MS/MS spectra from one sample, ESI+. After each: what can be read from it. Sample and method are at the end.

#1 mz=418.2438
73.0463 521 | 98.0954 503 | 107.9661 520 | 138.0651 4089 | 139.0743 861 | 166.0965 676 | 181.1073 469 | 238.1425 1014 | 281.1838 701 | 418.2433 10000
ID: Ion C21H32N5O4+, likely [M+H]+ of C21H31N5O4; structure open. Retention 9.0 min.
Fragment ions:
- 98.0954 = C6H12N+
- 138.0651 = C6H8N3O+
- 139.0743 = C8H11O2+
- 166.0965 = C8H12N3O+
- 181.1073 = C8H13N4O+
- 238.1425 = C13H20NO3+
- 281.1838 = C15H25N2O3+
- 418.2433 = precursor
Structure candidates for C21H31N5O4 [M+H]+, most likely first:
- O=C1CC2(CCCC2)C(O)C(=O)N1CCCCN1CCN(c2ncc(O)cn2)CC1 (39%)
- O=C1CC2(CCCC2)C(C(=O)NCCCCN2CCN(c3ncc(O)cn3)CC2)O1 (in silico) (7%)
- not listed (54%)

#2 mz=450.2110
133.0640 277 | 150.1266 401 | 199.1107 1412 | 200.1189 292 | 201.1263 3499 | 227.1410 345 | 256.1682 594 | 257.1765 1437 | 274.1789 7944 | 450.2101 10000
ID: Ion C23H32NO8+, likely [M+H]+ of C23H31NO8; structure open. Retention 7.4 min.
Fragment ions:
- 150.1266 = C10H16N+
- 199.1107 = C14H15O+
- 201.1263 = C14H17O+
- 227.1410 = C16H19O+
- 256.1682 = C17H22NO+
- 257.1765 = C17H23NO+•
- 274.1789 = C17H24NO2+
- 450.2101 = precursor
Structure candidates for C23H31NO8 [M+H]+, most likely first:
- C[N+]1([O-])CCC23CCCCC2C1Cc1ccc(OC2OC(C(=O)O)C(O)C(O)C2O)cc13 (in silico) (11%)
- CN1CCC23CCCCC2C1C(O)c1ccc(OC2OC(C(=O)O)C(O)C(O)C2O)cc13 (11%)
- not listed (78%)

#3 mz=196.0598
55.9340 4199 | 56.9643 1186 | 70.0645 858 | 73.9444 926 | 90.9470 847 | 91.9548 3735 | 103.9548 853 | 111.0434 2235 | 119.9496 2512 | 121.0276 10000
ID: Ion formula C9H10NO4+; adduct and structure open. Retention 6.3 min.
Fragment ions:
- 111.0434 = C6H7O2+ (loss of C3H3NO2)
- 121.0276 = C7H5O2+ (loss of C2H5NO2)

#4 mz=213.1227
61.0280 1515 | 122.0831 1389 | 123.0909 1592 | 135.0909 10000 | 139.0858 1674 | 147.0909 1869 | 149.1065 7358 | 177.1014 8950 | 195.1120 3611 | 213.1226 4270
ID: Ion formula C10H17N2O3+; adduct and structure open. Class: Diazines. Retention 6.5 min.
Fragment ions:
- 61.0280 = C2H5O2+
- 122.0831 = C7H10N2+•
- 123.0909 = C7H11N2+ (loss of C3H6O3)
- 135.0909 = C8H11N2+ (loss of C2H6O3)
- 139.0858 = C7H11N2O+ (loss of C3H6O2)
- 147.0909 = C9H11N2+ (loss of CH6O3)
- 149.1065 = C9H13N2+ (loss of CH2O2 + H2O)
- 177.1014 = C10H13N2O+ (loss of 2 H2O)
- 195.1120 = C10H15N2O2+ (loss of H2O)
- 213.1226 = precursor

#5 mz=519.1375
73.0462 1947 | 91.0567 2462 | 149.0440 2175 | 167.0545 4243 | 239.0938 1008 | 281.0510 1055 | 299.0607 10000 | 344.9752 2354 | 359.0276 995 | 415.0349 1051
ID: No annotation. Retention 8.7 min.

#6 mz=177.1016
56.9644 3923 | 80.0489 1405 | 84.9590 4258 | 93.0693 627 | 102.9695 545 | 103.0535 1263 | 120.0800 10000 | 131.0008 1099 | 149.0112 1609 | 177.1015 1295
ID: Ion formula C10H13N2O+; adduct and structure open. May be an in-source fragment. Retention 6.5 min.
Fragment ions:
- 80.0489 = C5H6N+ (loss of C5H7NO)
- 93.0693 = C7H9+ (loss of C3H4N2O)
- 103.0535 = C8H7+ (loss of C2H6N2O)
- 120.0800 = C8H10N+ (loss of C2H3NO)
- 177.1015 = precursor

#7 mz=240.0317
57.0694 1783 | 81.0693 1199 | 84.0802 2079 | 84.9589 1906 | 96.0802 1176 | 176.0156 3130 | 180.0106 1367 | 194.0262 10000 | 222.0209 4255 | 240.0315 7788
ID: Best ion formula, uncertain: C10H10NO4S+. Retention 8.4 min.
Fragment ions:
- 176.0156 = C9H6NOS+ (loss of CH2O2 + H2O)
- 180.0106 = C8H6NO2S+ (loss of C2H4O2)
- 194.0262 = C9H8NO2S+ (loss of CH2O2)
- 222.0209 = C10H8NO3S+ (loss of H2O)
- 240.0315 = precursor
Structure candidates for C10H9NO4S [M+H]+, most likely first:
- 3-(1,3-benzothiazol-2-yl)-2,3-dihydroxypropanoic acid, O=C(O)C(O)C(O)c1nc2ccccc2s1 (26%)
- 2-hydroxy-2-(3-oxo-4H-1,4-benzothiazin-2-yl)acetic acid, O=C(O)C(O)C1Sc2ccccc2NC1=O (4%)
- 2-hydroxy-2-(3-oxo-4H-1,4-benzothiazin-6-yl)acetic acid, O=C1CSc2ccc(C(O)C(=O)O)cc2N1 (3%)
- not listed (67%)

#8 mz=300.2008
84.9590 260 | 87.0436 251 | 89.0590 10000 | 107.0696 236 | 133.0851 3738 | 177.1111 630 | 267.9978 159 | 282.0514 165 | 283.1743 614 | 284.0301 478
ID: C12H26O7, seen as [M+NH4]+; assigned to Hexaethylene glycol, OCCOCCOCCOCCOCCOCCO. Class: Organooxygen compounds. Retention 7.8 min.
Fragment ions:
- 89.0590 = C4H9O2+ (piece *CCOCCO)
- 133.0851 = C6H13O3+ (piece *CCOCCOCCO)
Structure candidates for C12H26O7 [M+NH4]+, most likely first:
- Hexaethylene glycol, OCCOCCOCCOCCOCCOCCO (92%)
- not listed (8%)

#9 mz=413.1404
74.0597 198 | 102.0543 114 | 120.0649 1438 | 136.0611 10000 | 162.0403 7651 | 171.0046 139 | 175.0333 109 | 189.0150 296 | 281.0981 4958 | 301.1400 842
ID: Putatively N6-Threonylcarbamoyladenosine (C15H20N6O8, [M+H]+): CC(O)C(NC(=O)Nc1ncnc2c1ncn2C1OC(CO)C(O)C1O)C(=O)O Regioisomers cannot be ruled out by MS2. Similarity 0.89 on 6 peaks. Retention 8.0 min.
Fragment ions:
- 74.0597 = C3H8NO+
- 102.0543 = C4H8NO2+
- 120.0649 = C4H10NO3+ (piece *NC(C(=O)O)C(C)O)
- 136.0611 = C5H6N5+ protonated adenine
- 162.0403 = C6H4N5O+
- 281.0981 = C10H13N6O4+ (piece *n1cnc2c(NC(=O)NC(C(=O)O)C(C)O)ncnc21)

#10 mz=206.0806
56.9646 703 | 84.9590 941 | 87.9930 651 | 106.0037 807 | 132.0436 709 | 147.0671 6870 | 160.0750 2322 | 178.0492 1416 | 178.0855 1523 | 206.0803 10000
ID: Ion formula C11H12NO3+; adduct and structure open. Retention 6.3 min.
Fragment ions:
- 132.0436 = C8H6NO+ (loss of C3H6O2)
- 147.0671 = C9H9NO+•
- 160.0750 = C10H10NO+ (loss of CH2O2)
- 178.0492 = C9H8NO3+ (loss of C2H4)
- 178.0855 = C10H12NO2+ (loss of CO)
- 206.0803 = precursor

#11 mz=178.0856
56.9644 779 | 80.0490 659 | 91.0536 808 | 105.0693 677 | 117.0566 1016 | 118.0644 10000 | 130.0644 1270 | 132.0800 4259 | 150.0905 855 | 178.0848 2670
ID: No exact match. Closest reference: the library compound, CC(=O)N1CCc2ccccc2C1CC(=O)O ([M+H]+ 234.1125), shifted by -56.0262 (-C3H4O). Formula C10H11NO2, [M+H]+. The formula is firmer than the structure. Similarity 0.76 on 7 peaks. Retention 6.6 min.
Fragment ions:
- 91.0536 = C7H7+ (loss of C3H5NO2)
- 105.0693 = C8H9+ (loss of C2H3NO2)
- 117.0566 = C8H7N+•
- 118.0644 = C8H8N+ (loss of C2H4O2)
- 132.0800 = C9H10N+ (loss of CH2O2)
- 178.0848 = precursor

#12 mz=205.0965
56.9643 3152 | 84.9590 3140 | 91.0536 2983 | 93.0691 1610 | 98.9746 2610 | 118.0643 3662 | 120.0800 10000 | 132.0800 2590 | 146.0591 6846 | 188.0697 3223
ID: Ion formula C11H13N2O2+; adduct and structure open. Retention 7.7 min.
Fragment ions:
- 91.0536 = C7H7+
- 93.0691 = C7H9+
- 118.0643 = C8H8N+ (loss of C3H5NO2)
- 120.0800 = C8H10N+ (loss of C3H3NO2)
- 132.0800 = C9H10N+ (loss of C2H3NO2)
- 146.0591 = C9H8NO+ (loss of C2H5NO)
- 188.0697 = C11H10NO2+ (loss of NH3)
Structure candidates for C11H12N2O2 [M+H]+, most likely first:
- Tryptophan, NC(Cc1c[nH]c2ccccc12)C(=O)O (20%)
- not listed (80%)

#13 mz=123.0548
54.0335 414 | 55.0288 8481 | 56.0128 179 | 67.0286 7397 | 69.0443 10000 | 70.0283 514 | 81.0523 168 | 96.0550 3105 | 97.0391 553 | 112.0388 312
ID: Ion formula C6H7N2O+; adduct and structure open. Retention 6.9 min.
Fragment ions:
- 54.0335 = C3H4N+ (loss of C3H3NO)
- 55.0288 = C2H3N2+ (loss of C4H4O)
- 67.0286 = C3H3N2+ (loss of C3H4O)
- 69.0443 = C3H5N2+ (loss of C3H2O)
- 70.0283 = C3H4NO+ (loss of C3H3N)
- 97.0391 = C4H5N2O+ (loss of C2H2)

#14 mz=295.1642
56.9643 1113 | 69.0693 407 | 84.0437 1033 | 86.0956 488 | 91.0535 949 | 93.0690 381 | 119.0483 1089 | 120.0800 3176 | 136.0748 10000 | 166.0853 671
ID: [M+H]+ of C15H22N2O4. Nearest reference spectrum H-Tyr-Leu-OH, CC(C)CC(NC(=O)C(N)Cc1ccc(O)cc1)C(=O)O; the fit is partial, so an isomer is as likely. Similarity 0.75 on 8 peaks. Retention 7.9 min.
Fragment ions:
- 84.0437 = C4H6NO+
- 86.0956 = C5H12N+
- 91.0535 = C7H7+
- 119.0483 = C8H7O+
- 120.0800 = C8H10N+
- 136.0748 = C8H10NO+
- 166.0853 = C9H12NO2+

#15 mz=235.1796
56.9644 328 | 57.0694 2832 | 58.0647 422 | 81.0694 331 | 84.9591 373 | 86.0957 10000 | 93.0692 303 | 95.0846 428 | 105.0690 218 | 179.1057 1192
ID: Ion C14H23N2O+, likely [M+H]+ of C14H22N2O; structure open. Retention 8.3 min.
Fragment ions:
- 57.0694 = C4H9+
- 58.0647 = C3H8N+
- 86.0957 = C5H12N+
- 95.0846 = C7H11+

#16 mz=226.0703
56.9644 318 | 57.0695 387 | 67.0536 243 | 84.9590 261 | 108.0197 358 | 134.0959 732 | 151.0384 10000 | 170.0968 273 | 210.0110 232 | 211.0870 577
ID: Ion formula C10H12NO5+; adduct and structure open. Class: Carboxylic acids and derivatives. Retention 6.8 min.
Fragment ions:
- 151.0384 = C8H7O3+ (loss of C2H5NO2)

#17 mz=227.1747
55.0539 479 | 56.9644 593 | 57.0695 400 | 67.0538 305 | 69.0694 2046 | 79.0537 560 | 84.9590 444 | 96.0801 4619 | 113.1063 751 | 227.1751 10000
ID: Ion formula C12H23N2O2+; adduct and structure open. Retention 7.4 min.
Fragment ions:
- 55.0539 = C4H7+
- 57.0695 = C4H9+
- 67.0538 = C5H7+
- 69.0694 = C5H9+
- 79.0537 = C6H7+
- 96.0801 = C6H10N+
- 113.1063 = C6H13N2+
- 227.1751 = precursor

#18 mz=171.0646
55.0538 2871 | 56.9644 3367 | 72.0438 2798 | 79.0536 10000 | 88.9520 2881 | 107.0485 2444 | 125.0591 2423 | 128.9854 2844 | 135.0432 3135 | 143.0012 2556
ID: Ion C8H11O4+, likely [M+H]+ of C8H10O4; structure open. Retention 7.2 min.
Fragment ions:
- 55.0538 = C4H7+
- 79.0536 = C6H7+ (loss of C2H4O4)
- 107.0485 = C7H7O+ (loss of CH2O2 + H2O)
- 125.0591 = C7H9O2+ (loss of CH2O2)
- 135.0432 = C8H7O2+ (loss of 2 H2O)

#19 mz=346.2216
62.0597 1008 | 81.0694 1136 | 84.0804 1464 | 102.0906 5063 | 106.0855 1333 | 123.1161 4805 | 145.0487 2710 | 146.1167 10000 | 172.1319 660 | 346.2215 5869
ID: Ion C17H32NO6+, likely [M+H]+ of C17H31NO6; structure open. Retention 6.6 min.
Fragment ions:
- 62.0597 = C2H8NO+
- 81.0694 = C6H9+
- 84.0804 = C5H10N+
- 102.0906 = C5H12NO+
- 106.0855 = C4H12NO2+
- 123.1161 = C9H15+
- 145.0487 = C6H9O4+
- 146.1167 = C7H16NO2+
- 172.1319 = C9H18NO2+
- 346.2215 = precursor
Structure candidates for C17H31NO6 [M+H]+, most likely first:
- CC1(C)CC(O)CC(C)(C)N1CCOCCOC(=O)CCC(=O)O (in silico) (15%)
- not listed (85%)

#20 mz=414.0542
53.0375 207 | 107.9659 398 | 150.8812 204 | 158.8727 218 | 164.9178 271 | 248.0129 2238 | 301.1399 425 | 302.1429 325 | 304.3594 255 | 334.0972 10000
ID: Ion C17H17N3NaO4S2+, likely [M+Na]+ of C17H17N3O4S2; structure open. Another ion of the same compound would help confirm this. Retention 7.2 min.
Fragment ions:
- 248.0129 = C13H7NNaOS+
- 334.0972 = C17H17N3NaOS+ (loss of SO3)

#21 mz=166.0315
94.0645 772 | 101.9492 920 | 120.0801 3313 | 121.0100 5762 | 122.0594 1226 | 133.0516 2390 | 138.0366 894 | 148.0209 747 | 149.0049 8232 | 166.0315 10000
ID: Ion formula C8H8NOS+; adduct and structure open. May be an in-source fragment. Retention 7.6 min.
Fragment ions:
- 94.0645 = C6H8N+ (loss of C2OS)
- 121.0100 = C7H5S+ (loss of CH3NO)
- 122.0594 = C7H8NO+ (loss of CS)
- 133.0516 = C8H7NO+•
- 138.0366 = C7H8NS+ (loss of CO)
- 148.0209 = C8H6NS+ (loss of H2O)
- 149.0049 = C8H5OS+ (loss of NH3)
- 166.0315 = precursor

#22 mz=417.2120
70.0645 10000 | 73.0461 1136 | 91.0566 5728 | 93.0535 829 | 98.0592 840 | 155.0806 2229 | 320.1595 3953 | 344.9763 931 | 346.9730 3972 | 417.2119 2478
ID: Ion C21H29N4O5+, likely [M+H]+ of C21H28N4O5; structure open. Class: Polypeptides. Retention 8.8 min.
Fragment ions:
- 70.0645 = C4H8N+
- 93.0535 = C3H9O3+
- 98.0592 = C5H8NO+
- 155.0806 = C7H11N2O2+
- 320.1595 = C18H24O5+•
- 417.2119 = precursor
Structure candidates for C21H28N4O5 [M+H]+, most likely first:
- O=C(CNC(=O)C1CCCN1C(=O)C1CCCN1)NC(Cc1ccccc1)C(=O)O (in silico) (21%)
- not listed (79%)

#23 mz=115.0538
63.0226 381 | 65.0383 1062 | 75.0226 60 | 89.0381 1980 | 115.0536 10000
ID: Ion formula C9H7+; adduct and structure open. May be an in-source fragment. Retention 6.6 min.
Fragment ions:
- 63.0226 = C5H3+ (loss of C4H4)
- 65.0383 = C5H5+ (loss of C4H2)
- 89.0381 = C7H5+ (loss of C2H2)
- 115.0536 = precursor

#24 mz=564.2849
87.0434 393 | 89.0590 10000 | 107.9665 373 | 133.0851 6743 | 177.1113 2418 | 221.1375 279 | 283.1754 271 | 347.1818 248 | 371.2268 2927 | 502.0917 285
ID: Ion formula C22H46NO15+; adduct and structure open. Retention 8.7 min.
Fragment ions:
- 89.0590 = C4H9O2+
- 133.0851 = C6H13O3+
- 177.1113 = C8H17O4+
- 371.2268 = C19H33NO6+•

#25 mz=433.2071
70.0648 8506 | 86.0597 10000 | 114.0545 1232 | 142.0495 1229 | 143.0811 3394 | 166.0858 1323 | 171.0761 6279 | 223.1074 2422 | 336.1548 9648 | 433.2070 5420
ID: Ion C21H29N4O6+, likely [M+H]+ of C21H28N4O6; structure open. Retention 8.1 min.
Fragment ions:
- 70.0648 = C4H8N+
- 86.0597 = C4H8NO+
- 114.0545 = C5H8NO2+
- 142.0495 = C6H8NO3+
- 143.0811 = C6H11N2O2+
- 166.0858 = C9H12NO2+
- 171.0761 = C7H11N2O3+
- 433.2070 = precursor
Structure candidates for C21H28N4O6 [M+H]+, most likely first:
- O=C(CNC(=O)C1CC(O)CN1C(=O)C1CCCN1)NC(Cc1ccccc1)C(=O)O (in silico) (21%)
- not listed (79%)

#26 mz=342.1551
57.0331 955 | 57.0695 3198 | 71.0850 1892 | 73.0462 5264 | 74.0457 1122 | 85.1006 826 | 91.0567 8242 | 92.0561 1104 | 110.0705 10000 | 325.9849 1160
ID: Ion formula C17H20N5O3+; adduct and structure open. Retention 5.7 min.
Fragment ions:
- 57.0331 = C3H5O+
- 57.0695 = C4H9+
- 71.0850 = C5H11+
- 85.1006 = C6H13+
- 110.0705 = C5H8N3+

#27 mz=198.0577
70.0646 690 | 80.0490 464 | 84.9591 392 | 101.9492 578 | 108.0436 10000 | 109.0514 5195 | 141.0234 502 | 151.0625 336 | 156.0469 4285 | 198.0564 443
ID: Ion formula C9H12NO2S+; adduct and structure open. Retention 7.0 min.
Fragment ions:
- 70.0646 = C4H8N+
- 80.0490 = C5H6N+
- 108.0436 = C6H6NO+ (loss of C3H6OS)
- 109.0514 = C6H7NO+•
- 156.0469 = C7H10NOS+ (loss of C2H2O)
- 198.0564 = precursor

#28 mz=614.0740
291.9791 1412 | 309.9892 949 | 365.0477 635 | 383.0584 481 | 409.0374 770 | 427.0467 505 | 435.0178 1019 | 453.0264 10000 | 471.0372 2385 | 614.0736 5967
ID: No confident match or formula. Retention 7.8 min.

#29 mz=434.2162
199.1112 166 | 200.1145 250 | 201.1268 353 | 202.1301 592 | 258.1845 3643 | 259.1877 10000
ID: Ion formula C23H32NO7+; adduct and structure open. Retention 7.0 min.
Fragment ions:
- 259.1877 = C14H27O4+

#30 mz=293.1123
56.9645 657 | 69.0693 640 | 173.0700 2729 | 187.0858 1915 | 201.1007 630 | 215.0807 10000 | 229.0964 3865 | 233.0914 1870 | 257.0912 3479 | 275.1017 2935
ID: Ion C14H17N2O5+, likely [M+H]+ of C14H16N2O5; structure open. Retention 7.3 min.
Fragment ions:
- 69.0693 = C5H9+
- 173.0700 = C10H9N2O+
- 187.0858 = C11H11N2O+
- 201.1007 = C12H13N2O+ (loss of C2H4O4)
- 215.0807 = C12H11N2O2+ (loss of C2H6O3)
- 229.0964 = C13H13N2O2+ (loss of CH2O2 + H2O)
- 233.0914 = C12H13N2O3+ (loss of C2H4O2)
- 257.0912 = C14H13N2O3+ (loss of 2 H2O)
- 275.1017 = C14H15N2O4+ (loss of H2O)

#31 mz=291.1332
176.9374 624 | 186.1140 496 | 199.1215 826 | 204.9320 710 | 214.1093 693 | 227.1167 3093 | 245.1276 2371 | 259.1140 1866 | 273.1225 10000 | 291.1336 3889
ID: Ion C15H19N2O4+, likely [M+H]+ of C15H18N2O4; structure open. Retention 7.2 min.
Fragment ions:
- 199.1215 = C13H15N2+ (loss of C2H4O4)
- 227.1167 = C14H15N2O+ (loss of CH2O2 + H2O)
- 245.1276 = C14H17N2O2+ (loss of CH2O2)
- 273.1225 = C15H17N2O3+ (loss of H2O)
- 291.1336 = precursor

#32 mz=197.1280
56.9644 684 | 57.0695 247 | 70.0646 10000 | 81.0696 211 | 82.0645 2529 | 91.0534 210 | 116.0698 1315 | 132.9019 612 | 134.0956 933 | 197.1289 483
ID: Ion C10H17N2O2+, likely [M+H]+ of C10H16N2O2; structure open. Class: Carboxylic acids and derivatives. Retention 6.7 min.
Fragment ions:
- 70.0646 = C4H8N+
- 82.0645 = C5H8N+
- 116.0698 = C5H10NO2+ (loss of C5H7N)
- 134.0956 = C9H12N+ (loss of CH5NO2)
- 197.1289 = precursor

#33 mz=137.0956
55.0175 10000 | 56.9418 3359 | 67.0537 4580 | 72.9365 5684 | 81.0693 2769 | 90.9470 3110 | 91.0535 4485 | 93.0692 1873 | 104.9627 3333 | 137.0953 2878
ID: Ion formula C9H13O+; adduct and structure open. Another ion of the same compound would help confirm this. Retention 7.1 min.
Fragment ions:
- 55.0175 = C3H3O+ (loss of C6H10)
- 67.0537 = C5H7+ (loss of C4H6O)
- 81.0693 = C6H9+ (loss of C3H4O)
- 91.0535 = C7H7+ (loss of C2H6O)
- 93.0692 = C7H9+ (loss of C2H4O)
- 137.0953 = precursor

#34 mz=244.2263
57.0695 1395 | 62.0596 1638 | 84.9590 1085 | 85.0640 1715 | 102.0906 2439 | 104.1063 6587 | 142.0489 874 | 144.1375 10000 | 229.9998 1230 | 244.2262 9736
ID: Ion C14H30NO2+, likely [M+H]+ of C14H29NO2; structure open. Retention 7.5 min.
Fragment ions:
- 57.0695 = C4H9+
- 62.0596 = C2H8NO+
- 85.0640 = C5H9O+
- 102.0906 = C5H12NO+
- 104.1063 = C5H14NO+
- 144.1375 = C8H18NO+
- 244.2262 = precursor

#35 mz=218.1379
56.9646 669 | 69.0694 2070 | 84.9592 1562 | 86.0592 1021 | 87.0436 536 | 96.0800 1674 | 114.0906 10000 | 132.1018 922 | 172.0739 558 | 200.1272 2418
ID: Ion formula C10H20NO4+; adduct and structure open. Retention 7.5 min.
Fragment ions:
- 69.0694 = C5H9+
- 86.0592 = C4H8NO+
- 87.0436 = C4H7O2+
- 96.0800 = C6H10N+
- 114.0906 = C6H12NO+
- 132.1018 = C6H14NO2+ (loss of C4H6O2)
- 200.1272 = C10H18NO3+ (loss of H2O)

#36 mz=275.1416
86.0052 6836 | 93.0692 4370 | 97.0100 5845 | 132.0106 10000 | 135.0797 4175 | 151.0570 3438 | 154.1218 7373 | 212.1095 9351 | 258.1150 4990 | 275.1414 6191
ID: Ion C12H23N2O3S+, likely [M+H]+ of C12H22N2O3S; structure open. Class: Carboxylic acids and derivatives. Retention 8.9 min.
Fragment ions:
- 86.0052 = C3H4NS+
- 93.0692 = C7H9+
- 97.0100 = C5H5S+
- 132.0106 = C4H6NO2S+
- 135.0797 = C9H11O+
- 151.0570 = C9H11S+
- 154.1218 = C9H16NO+
- 212.1095 = C11H18NOS+ (loss of CH5NO2)
- 258.1150 = C12H20NO3S+ (loss of NH3)
- 275.1414 = precursor
Structure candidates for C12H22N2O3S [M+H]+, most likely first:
- NC(=O)CCCCCCCC1NC(C(=O)O)CS1 (in silico) (13%)
- not listed (87%)

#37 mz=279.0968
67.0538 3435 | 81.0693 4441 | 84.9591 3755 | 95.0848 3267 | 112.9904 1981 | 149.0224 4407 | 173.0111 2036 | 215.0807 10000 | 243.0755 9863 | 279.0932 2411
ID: Best ion formula, uncertain: C13H15N2O5+. Retention 8.9 min.
Fragment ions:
- 67.0538 = C5H7+
- 81.0693 = C6H9+
- 95.0848 = C7H11+
- 149.0224 = C8H5O3+
- 215.0807 = C12H11N2O2+ (loss of CH2O2 + H2O)
- 243.0755 = C13H11N2O3+ (loss of 2 H2O)
- 279.0932 = precursor

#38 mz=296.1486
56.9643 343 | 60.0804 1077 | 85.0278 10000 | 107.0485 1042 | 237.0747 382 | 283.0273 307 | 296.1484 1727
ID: Ion formula C15H22NO5+; adduct and structure open. Retention 6.4 min.
Fragment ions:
- 60.0804 = C3H10N+
- 85.0278 = C4H5O2+
- 107.0485 = C7H7O+
- 296.1484 = precursor
Structure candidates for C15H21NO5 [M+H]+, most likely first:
- 4-hydroxyphenylacetoylcarnitine, C[N+](C)(C)CC(CC(=O)[O-])OC(=O)Cc1ccc(O)cc1 (28%)
- C[N+](C)(C)CC(CC(=O)[O-])OC(=O)Cc1cccc(O)c1 (in silico) (3%)
- not listed (69%)

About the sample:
Organism: Homo sapiens
Acquired on: Orbitrap Fusion Lumos
Sample: material: plasma (NIST RM 8231 suite); group: suite 2 material C; method: C18 HSS T3, positive mode; extract: cold ethanol protein precipitation
Project: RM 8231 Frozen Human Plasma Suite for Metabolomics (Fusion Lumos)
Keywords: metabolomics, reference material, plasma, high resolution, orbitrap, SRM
